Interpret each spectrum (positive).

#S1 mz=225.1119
# Tall, 20-100%
125.059 [C7H9O2+] 161.096 [C11H13O+] 179.106 [C11H15O2+] 189.090 [C12H13O2+] 207.101 [C12H15O3+]
# Medium, 5-20%
109.028 [C6H5O2+] 119.085 [C9H11+] 121.101 [C9H13+] 133.101 [C10H13+] 147.080 [C10H11O+] 165.090 [C10H13O2+] 183.101 [C10H15O3+]
# Short, 0-5%
51.914 70.921 91.054 111.044 117.070 123.043 135.116 [C10H15+] 137.096 143.021 145.101 163.111 [C11H15O+] 171.080 173.057 190.171 190.193 197.118 199.860
Annotation: Likely formula C12H16O4 ([M+H]+, ion C12H17O4+). Estimated probability 0.90. RT 5.3 min.

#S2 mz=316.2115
# Tall, 20-100%
109.101 [C8H13+] 137.096 [C9H13O+] 155.106 [C9H15O2+]
# Medium, 5-20%
143.026 156.972 190.212 190.241 199.860 199.997 239.127 [C13H19O4+] 257.136 262.816 284.962 307.664 314.384
# Short, 0-5%
268.915 305.057
Annotation: Ion formula C16H30NO5+; adduct and structure open. Estimated probability 0.96. RT 5.2 min.

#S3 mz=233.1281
# Tall, 20-100%
134.096 [C9H12N+] 146.096 [C10H12N+] 190.132 191.118 [C11H15N2O+] 205.133 [C12H17N2O+]
# Medium, 5-20%
126.091 [C7H12NO+] 190.207 215.117 [C13H15N2O+]
Annotation: Likely formula C13H16N2O2 ([M+H]+, ion C13H17N2O2+). Estimated probability 0.88. RT 5.2 min.

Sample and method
Organism or sample type: Homo sapiens
Acquired on: LTQ Orbitrap
Study design: Postprandial urine metabolomics in a randomized, single-blinded, two-arm trial of bilberry (Vaccinium myrtillus) and blueberry (Vaccinium corymbosum) supplements. Urine was collected at baseline and several times after intake to follow metabolite kinetics. The data were used to test feature-based molecular networking with nutrition-specific spectral libraries.
Sample metadata: treatment: blueberry (Vaccinium corymbosum) supplement; method: positive ionization, DDA, LTQ Orbitrap; time: 240 min; material: urine
Data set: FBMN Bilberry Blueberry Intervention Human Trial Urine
Keywords: Metabolomics, Clinical trial, Human Urine, High Resolution LC-MS
MassIVE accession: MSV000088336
